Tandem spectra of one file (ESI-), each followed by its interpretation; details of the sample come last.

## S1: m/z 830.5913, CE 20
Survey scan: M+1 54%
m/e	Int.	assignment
168.043	55	C4H11NO4P-
279.232	1000	C18H31O2-
280.228	122	C17H30NO2-
280.246	116
281.252	287
283.258	371
283.286	54
284.259	83
504.312	40	C25H47NO7P-
507.328	50	C29H47O7-
508.344	101
510.324	42
770.565	609	C43H81NO8P- loss of C2H4O2
771.575	441
772.560	96
830.603	123
Assignment: C45H85NO10P-; most likely C44H84NO8P as [M+HCOO]-. No structure assigned. Class: Glycerophospholipids. Confidence 0.95. Observed at 4.7 min.

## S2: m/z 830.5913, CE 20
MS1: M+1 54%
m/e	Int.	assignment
224.064	61
279.234	1000	C18H31O2-
280.230	230
281.247	97	C18H33O2-
281.265	60
283.264	275	C18H35O2-
509.355	55
770.567	590	C43H81NO8P- loss of C2H4O2
771.562	391
772.578	108
Assignment: Fragments are those of a phosphatidylcholine. Mass fits PC 36:2, C44H84NO8P, as [M+HCOO]-. Observed at 4.7 min.

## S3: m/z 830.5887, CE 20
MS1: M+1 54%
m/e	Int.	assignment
279.232	1000	C18H31O2-
280.233	147
280.292	68
281.250	239	C18H33O2-
283.263	292	C18H35O2-
370.870	54
508.336	115
770.569	919	C43H81NO8P- loss of C2H4O2
771.572	318
Assignment: Lipid: PC 36:2 (C44H84NO8P, [M+HCOO]-). Observed at 4.7 min.

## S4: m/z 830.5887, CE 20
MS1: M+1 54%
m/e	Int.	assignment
224.074	52
279.232	1000	C18H31O2-
280.236	214
281.234	67
281.260	70
282.251	64
283.261	433
508.355	152	C29H51NO4P-
769.556	54
770.566	700	C43H81NO8P- loss of C2H4O2
771.583	347
772.577	106
773.305	50
830.589	109	C45H85NO10P- (precursor)
Assignment: C45H85NO10P-; most likely C44H84NO8P as [M+HCOO]-. No structure assigned. Class: Glycerophospholipids. Confidence 0.97. Observed at 4.7 min.

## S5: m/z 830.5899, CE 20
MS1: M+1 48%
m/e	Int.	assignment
279.230	1000
280.233	168
281.253	262
283.263	335	C18H35O2-
462.287	57
508.356	41	C29H51NO4P-
769.666	198
770.569	632	C43H81NO8P- loss of C2H4O2
771.578	271
772.573	51
781.313	154
830.589	145	C45H85NO10P- (precursor)
Assignment: Head-group and chain ions give phosphatidylcholine: PC 18:0_18:2, C44H84NO8P, [M+HCOO]-. Observed at 4.7 min.

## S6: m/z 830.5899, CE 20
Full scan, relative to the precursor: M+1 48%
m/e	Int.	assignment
168.065	187	C8H10NO3-
182.817	48
279.230	873
279.245	715
279.349	104
280.232	345
280.251	104
281.244	394
283.267	735
284.265	52
301.052	63
464.455	113
489.336	49	C26H50O6P-
508.349	47
757.097	183
770.573	1000	C43H81NO8P- loss of C2H4O2
771.327	64
771.571	400
772.555	145	C42H79NO9P- loss of C3H6O
772.596	193
773.676	47
830.591	140	C45H85NO10P- (precursor)
Assignment: Lipid: PC 18:0_18:2 (C44H84NO8P, [M+HCOO]-). Observed at 4.7 min.

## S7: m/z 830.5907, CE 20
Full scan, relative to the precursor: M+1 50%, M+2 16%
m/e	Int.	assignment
279.233	1000	C18H31O2-
280.241	385
281.243	92
283.266	430	C18H35O2-
284.268	80
476.431	41	C27H58NO5-
490.327	43	C25H49NO6P-
508.351	57
743.350	59
769.548	57
770.575	972
771.580	321
772.595	136
773.953	42
830.587	107	C45H85NO10P- (precursor)
Assignment: PC 18:0_18:2, C44H84NO8P, [M+HCOO]-; phosphatidylcholine by its class-specific fragments. Observed at 4.7 min.

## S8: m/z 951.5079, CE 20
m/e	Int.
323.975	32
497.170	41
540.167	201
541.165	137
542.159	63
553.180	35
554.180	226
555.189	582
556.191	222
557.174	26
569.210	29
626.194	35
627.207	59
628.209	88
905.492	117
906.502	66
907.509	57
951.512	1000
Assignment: No confident match or formula. Observed at 4.7 min.

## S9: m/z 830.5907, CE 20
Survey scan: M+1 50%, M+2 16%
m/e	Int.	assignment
152.998	67
277.214	55
279.231	1000	C18H31O2-
280.234	64
281.250	287	C18H33O2-
283.262	459	C18H35O2-
284.264	54
312.298	44
504.297	85	C21H47NO10P-
770.507	134
770.565	906	C43H81NO8P- loss of C2H4O2
771.579	253
771.639	46
772.567	90
783.612	67
Assignment: [M+HCOO]- of PC 36:2, C44H84NO8P (rule-based lipid annotation). Observed at 4.7 min.

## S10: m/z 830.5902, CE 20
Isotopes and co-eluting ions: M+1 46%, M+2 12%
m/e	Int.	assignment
279.231	1000	C18H31O2-
280.231	171
281.238	44
281.252	46
282.244	72	C17H32NO2-
283.263	445	C18H35O2-
325.315	45
326.331	81
433.270	41	C22H42O6P-
770.573	584	C43H81NO8P- loss of C2H4O2
771.555	238	C43H80O9P- loss of C2H5NO
Assignment: Head-group and chain ions give phosphatidylcholine: PC 18:0_18:2, C44H84NO8P, [M+HCOO]-. Observed at 4.7 min.

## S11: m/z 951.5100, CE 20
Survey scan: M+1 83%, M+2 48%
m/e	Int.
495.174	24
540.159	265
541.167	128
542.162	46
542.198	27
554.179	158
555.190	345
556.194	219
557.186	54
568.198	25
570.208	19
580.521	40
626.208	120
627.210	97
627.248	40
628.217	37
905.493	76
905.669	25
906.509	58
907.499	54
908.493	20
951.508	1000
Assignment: Unassigned. Observed at 4.8 min.

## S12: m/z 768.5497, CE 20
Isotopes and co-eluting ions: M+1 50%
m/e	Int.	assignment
277.219	1000	C18H29O2-
278.221	145
279.234	143	C18H31O2-
283.262	97	C18H35O2-
311.290	434
312.305	77
768.553	301	C43H79NO8P- (precursor)
Assignment: C43H79NO8P-; most likely C43H80NO8P as [M-H]-. No structure assigned. Class: Glycerophospholipids. Confidence 0.96. Observed at 4.8 min.

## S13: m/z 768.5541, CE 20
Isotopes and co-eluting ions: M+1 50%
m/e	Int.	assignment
134.983	40
277.219	1000	C18H29O2-
278.215	106
279.204	45
279.230	97
279.248	60
281.244	54
283.268	96
311.296	595	C20H39O2-
312.297	195
508.334	57
768.554	620	C43H79NO8P- (precursor)
Assignment: Level 3: PE 18:3_20:0 | C43H80NO8P | [M-H]-. Observed at 4.8 min.

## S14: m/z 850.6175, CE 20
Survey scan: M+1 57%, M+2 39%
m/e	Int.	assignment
101.028	58
113.025	74	C5H5O3-
143.034	49	C6H7O4-
179.059	41
277.226	49
355.335	57	C26H43-
398.377	104	C28H48N-
410.365	510	C25H48NO3-
411.367	46
635.577	56	C44H75O2-
814.640	1000	C46H88NO10- loss of HCl
815.645	409
815.809	125
816.650	117
816.681	44
850.611	414	C46H89ClNO10- (precursor)
Assignment: Lipid HexCer 40:1;O4 (C46H89NO10, [M+Cl]-); chains and positions are not fixed. Confidence 0.94. Observed at 4.8 min.

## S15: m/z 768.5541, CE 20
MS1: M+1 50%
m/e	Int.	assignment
277.219	1000	C18H29O2-
278.219	196
279.243	53
280.240	76
281.253	72
311.294	361	C20H39O2-
312.300	46
508.352	44
768.551	395	C43H79NO8P- (precursor)
Assignment: C43H79NO8P-; most likely C43H80NO8P as [M-H]-. No structure assigned. Class: Glycerophospholipids. Confidence 0.95. Observed at 4.8 min.

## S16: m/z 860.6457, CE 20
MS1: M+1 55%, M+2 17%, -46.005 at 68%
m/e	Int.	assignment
101.023	114
161.045	86	C6H9O5-
179.059	173
278.219	47
410.365	106	C25H48NO3-
813.566	58
814.640	1000	C46H88NO10- loss of CH2O2
815.642	731
816.649	116	C46H90NO10- loss of CO2
Assignment: Tentative: HexCer 40:1;O4 (C46H89NO10, [M+HCOO]-). (hexosylceramide). Observed at 4.8 min.

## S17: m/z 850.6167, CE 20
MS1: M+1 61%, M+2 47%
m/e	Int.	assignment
113.025	143	C5H5O3-
179.041	115
279.230	86	C18H31O2-
309.318	82	C21H41O-
309.334	82
410.365	862	C25H48NO3-
410.424	102
411.370	194
586.751	50
652.577	66	C41H79ClNO2-
653.587	54	C44H77O3-
814.639	1000	C46H88NO10- loss of HCl
815.639	413
816.671	81
850.609	844	C46H89ClNO10- (precursor)
Assignment: Lipid HexCer 40:1;O4 (C46H89NO10, [M+Cl]-); chains and positions are not fixed. Confidence 0.93. Observed at 4.8 min.

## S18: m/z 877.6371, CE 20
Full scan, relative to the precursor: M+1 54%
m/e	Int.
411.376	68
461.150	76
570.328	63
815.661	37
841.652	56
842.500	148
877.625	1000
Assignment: No confident match or formula. Observed at 4.9 min.

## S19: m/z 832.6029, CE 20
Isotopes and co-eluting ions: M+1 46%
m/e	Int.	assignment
119.039	115
132.997	76
181.122	47	C11H17O2-
224.066	115
248.857	61
255.228	118
280.239	151
281.249	1000	C18H33O2-
282.263	136
283.261	258
311.291	115
325.307	61
394.195	74
616.559	113
634.555	168
635.595	57	C41H79O4-
772.580	529	C43H83NO8P- loss of C2H4O2
773.596	313
774.611	94
796.624	510
797.630	222
798.616	93
Assignment: Head-group and chain ions give phosphatidylcholine: PC 18:0_18:1, C44H86NO8P, [M+HCOO]-. Observed at 4.9 min.

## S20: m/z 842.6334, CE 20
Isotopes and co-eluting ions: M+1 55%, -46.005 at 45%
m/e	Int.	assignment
101.029	80
134.889	46
179.055	134	C6H11O6-
408.300	41
414.104	45
616.542	79
616.587	162	C37H78NO5-
617.193	40
635.591	86
653.483	42	C34H69O11-
757.555	52	C46H77O8- loss of CH11NO3
796.631	1000	C46H86NO9- loss of CH2O2
797.633	649
798.590	117
798.640	101	C46H88NO9- loss of CO2
834.612	50
842.625	129	C47H88NO11- (precursor)
Assignment: The ion is C47H88NO11-. Class: Sphingolipids. Confidence 0.96. Observed at 5.0 min.

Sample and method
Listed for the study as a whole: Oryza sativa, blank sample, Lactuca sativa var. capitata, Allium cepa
Mass spectrometer: Waters Xevo G2 Q-Tof
Sample: growth med: soil (promix and vermiculite); organism: Sesamum indicum; tissue: leaf, stem
Project: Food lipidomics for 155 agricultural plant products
